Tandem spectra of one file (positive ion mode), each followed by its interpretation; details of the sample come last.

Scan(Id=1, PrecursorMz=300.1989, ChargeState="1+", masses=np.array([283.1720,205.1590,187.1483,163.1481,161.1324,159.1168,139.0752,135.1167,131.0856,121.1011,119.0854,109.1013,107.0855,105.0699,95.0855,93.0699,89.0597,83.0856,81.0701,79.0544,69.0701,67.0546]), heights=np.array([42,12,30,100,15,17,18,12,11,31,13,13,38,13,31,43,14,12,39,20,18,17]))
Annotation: The ion is C16H30NO2S+. Retention time: 4.8 min.
Assigned peaks: 283.1720 C16H27O2S+ loss of NH3; 205.1590 C14H21O+ loss of C2H9NOS; 187.1483 C14H19+; 163.1481 C12H19+; 161.1324 C12H17+; 159.1168 C12H15+; 139.0752 C8H11O2+; 135.1167 C10H15+; 131.0856 C10H11+; 121.1011 C9H13+; 119.0854 C9H11+; 109.1013 C8H13+; 107.0855 C8H11+; 105.0699 C8H9+; 95.0855 C7H11+; 93.0699 C7H9+; 83.0856 C6H11+; 81.0701 C6H9+; 79.0544 C6H7+; 69.0701 C5H9+; 67.0546 C5H7+

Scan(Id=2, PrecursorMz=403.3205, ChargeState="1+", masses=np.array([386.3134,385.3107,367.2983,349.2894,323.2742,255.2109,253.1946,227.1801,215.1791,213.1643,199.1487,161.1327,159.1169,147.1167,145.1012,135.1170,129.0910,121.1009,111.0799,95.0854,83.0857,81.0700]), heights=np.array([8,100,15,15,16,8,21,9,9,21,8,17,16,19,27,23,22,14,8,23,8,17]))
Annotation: The ion is C26H43O3+. Retention time: 4.8 min.
Assigned peaks: 385.3107 C26H41O2+ loss of H2O; 367.2983 C26H39O+ loss of 2 H2O; 349.2894 C26H37+ loss of 3 H2O; 323.2742 C24H35+ loss of C2H8O3; 255.2109 C19H27+; 227.1801 C17H23+; 215.1791 C16H23+; 213.1643 C16H21+; 199.1487 C15H19+; 161.1327 C12H17+; 159.1169 C12H15+; 147.1167 C11H15+; 145.1012 C11H13+; 135.1170 C10H15+; 129.0910 C7H13O2+; 121.1009 C9H13+; 111.0799 C7H11O+; 95.0854 C7H11+; 83.0857 C6H11+; 81.0700 C6H9+

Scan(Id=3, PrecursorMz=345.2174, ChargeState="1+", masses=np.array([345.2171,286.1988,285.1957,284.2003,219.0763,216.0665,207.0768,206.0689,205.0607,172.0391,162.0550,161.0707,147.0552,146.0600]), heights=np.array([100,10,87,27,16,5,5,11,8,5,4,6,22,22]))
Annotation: Ion C20H29N2O3+, likely [M+H]+ of C20H28N2O3; structure open. Retention time: 5.1 min.
Assigned peaks: 345.2171 C20H29N2O3+ precursor; 285.1957 C18H25N2O+ loss of C2H4O2; 284.2003 C19H26NO+ loss of CH3NO2; 219.0763 C11H11N2O3+; 216.0665 C12H10NO3+; 207.0768 C10H11N2O3+; 206.0689 C10H10N2O3+•; 205.0607 C10H9N2O3+; 172.0391 C10H6NO2+; 162.0550 C9H8NO2+; 161.0707 C9H9N2O+; 147.0552 C8H7N2O+; 146.0600 C9H8NO+

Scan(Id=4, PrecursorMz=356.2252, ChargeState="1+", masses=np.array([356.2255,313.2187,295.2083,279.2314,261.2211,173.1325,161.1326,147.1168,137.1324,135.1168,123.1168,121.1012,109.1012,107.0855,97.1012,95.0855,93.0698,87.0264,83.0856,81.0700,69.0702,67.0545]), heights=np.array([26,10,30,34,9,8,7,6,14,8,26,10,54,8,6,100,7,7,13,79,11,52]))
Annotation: The ion is C19H34NO3S+. Retention time: 4.9 min.
Assigned peaks: 356.2255 C19H34NO3S+ precursor; 313.2187 C18H33O2S+ loss of HNCO; 295.2083 C18H31OS+ loss of CH3NO2; 279.2314 C18H31O2+ loss of CH3NOS; 261.2211 C18H29O+ loss of CH5NO2S; 173.1325 C13H17+; 161.1326 C12H17+; 147.1168 C11H15+; 137.1324 C10H17+; 135.1168 C10H15+; 123.1168 C9H15+; 121.1012 C9H13+; 109.1012 C8H13+; 107.0855 C8H11+; 97.1012 C7H13+; 95.0855 C7H11+; 93.0698 C7H9+; 87.0264 C4H7S+; 83.0856 C6H11+; 81.0700 C6H9+; 69.0702 C5H9+; 67.0545 C5H7+

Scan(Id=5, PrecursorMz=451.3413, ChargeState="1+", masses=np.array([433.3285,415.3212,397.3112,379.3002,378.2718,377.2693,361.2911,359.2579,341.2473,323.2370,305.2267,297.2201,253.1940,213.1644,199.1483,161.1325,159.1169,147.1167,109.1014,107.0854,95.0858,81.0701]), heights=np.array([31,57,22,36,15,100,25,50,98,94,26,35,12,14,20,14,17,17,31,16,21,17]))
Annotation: The ion is C27H47O5+. Likely class: Steroids and steroid derivatives. Retention time: 4.8 min.
Assigned peaks: 415.3212 C27H43O3+ loss of 2 H2O; 397.3112 C27H41O2+ loss of 3 H2O; 379.3002 C27H39O+ loss of H8O4; 377.2693 C23H37O4+ loss of C4H10O; 213.1644 C16H21+; 199.1483 C15H19+; 161.1325 C12H17+; 159.1169 C12H15+; 147.1167 C11H15+; 109.1014 C8H13+; 107.0854 C8H11+; 95.0858 C7H11+; 81.0701 C6H9+

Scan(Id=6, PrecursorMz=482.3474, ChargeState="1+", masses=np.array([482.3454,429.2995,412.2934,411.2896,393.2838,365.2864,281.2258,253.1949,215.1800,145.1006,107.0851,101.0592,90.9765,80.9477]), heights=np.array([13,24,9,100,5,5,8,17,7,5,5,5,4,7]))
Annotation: Ion C27H48NO6+, likely [M+NH4]+ of C27H44O6; structure open. Likely class: Steroids and steroid derivatives. Retention time: 5.0 min.
Ranked candidates for C27H44O6 [M+NH4]+: CC(CC=CC(CO)C(=O)O)C1CCC2C3C(O)CC4CC(O)CCC4(C)C3CC(O)C12C 0.30; CC(=CCCC(C)C1CCC2C3C(O)CC4CC(O)CC(O)C4(C)C3CC(O)C12C)C(=O)O 0.04; not listed 0.66
Assigned peaks: 482.3454 C27H48NO6+ precursor; 429.2995 C27H41O4+ loss of 2 H2O + NH3; 411.2896 C27H39O3+ loss of H9NO3; 253.1949 C19H25+; 215.1800 C16H23+; 145.1006 C11H13+; 107.0851 C8H11+; 101.0592 C5H9O2+

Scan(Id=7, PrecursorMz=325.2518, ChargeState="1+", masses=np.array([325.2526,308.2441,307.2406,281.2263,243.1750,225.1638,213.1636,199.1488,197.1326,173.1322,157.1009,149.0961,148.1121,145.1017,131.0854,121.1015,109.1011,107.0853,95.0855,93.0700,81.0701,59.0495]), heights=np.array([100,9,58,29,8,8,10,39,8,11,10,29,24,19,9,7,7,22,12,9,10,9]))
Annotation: Ion formula probably C23H33O+. Retention time: 5.1 min.
Assigned peaks: 325.2526 C23H33O+ precursor; 307.2406 C23H31+ loss of H2O; 281.2263 C21H29+ loss of C2H4O; 243.1750 C17H23O+ loss of C6H10; 225.1638 C17H21+; 213.1636 C16H21+; 199.1488 C15H19+; 197.1326 C15H17+; 173.1322 C13H17+; 157.1009 C12H13+; 149.0961 C10H13O+; 145.1017 C11H13+; 131.0854 C10H11+; 121.1015 C9H13+; 109.1011 C8H13+; 107.0853 C8H11+; 95.0855 C7H11+; 93.0700 C7H9+; 81.0701 C6H9+; 59.0495 C3H7O+

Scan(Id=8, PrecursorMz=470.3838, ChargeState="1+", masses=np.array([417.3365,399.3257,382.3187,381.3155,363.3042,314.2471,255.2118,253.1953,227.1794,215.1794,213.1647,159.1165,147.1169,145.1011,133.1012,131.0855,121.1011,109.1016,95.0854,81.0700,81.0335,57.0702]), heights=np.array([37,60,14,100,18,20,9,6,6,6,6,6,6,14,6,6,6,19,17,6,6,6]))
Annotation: Ion C27H52NO5+, likely [M+NH4]+ of C27H48O5; structure open. Likely class: Steroids and steroid derivatives. Retention time: 5.1 min.
Ranked candidates for C27H48O5 [M+NH4]+: 5beta-Bufol, CC(CCCC(C)(O)CO)C1CCC2C3C(O)CC4CC(O)CCC4(C)C3CC(O)C12C 0.14; 5b-Cholestane-3a,7a,12a,24,25-pentol, CC(CCC(O)C(C)(C)O)C1CCC2C3C(O)CC4CC(O)CCC4(C)C3CC(O)C12C 0.08; 5b-Cholestane-3a,7a,12a,23R,25-pentol, CC(CC(O)CC(C)(C)O)C1CCC2C3C(O)CC4CC(O)CCC4(C)C3CC(O)C12C 0.05; 5beta-cholestane-3alpha,7alpha,12alpha,24,26-pentol, CC(CO)C(O)CCC(C)C1CCC2C3C(O)CC4CC(O)CCC4(C)C3CC(O)C12C 0.04; not listed 0.69
Assigned peaks: 417.3365 C27H45O3+ loss of 2 H2O + NH3; 399.3257 C27H43O2+ loss of H9NO3; 381.3155 C27H41O+ loss of H11NO4; 255.2118 C19H27+; 253.1953 C19H25+; 227.1794 C17H23+; 215.1794 C16H23+; 213.1647 C16H21+; 159.1165 C12H15+; 147.1169 C11H15+; 145.1011 C11H13+; 133.1012 C10H13+; 131.0855 C10H11+; 121.1011 C9H13+; 109.1016 C8H13+; 95.0854 C7H11+; 81.0700 C6H9+; 81.0335 C5H5O+; 57.0702 C4H9+

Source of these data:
Organism or sample type: Homo sapiens
MS platform: Q Exactive
Study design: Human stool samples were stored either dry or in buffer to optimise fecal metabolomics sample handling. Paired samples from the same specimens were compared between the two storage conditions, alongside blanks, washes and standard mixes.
Treatment: stored in buffer
Method: C18 RP UHPLC positive, Q Exactive
Material: stool
Data set: Neurogerm Core buffer-stored samples.
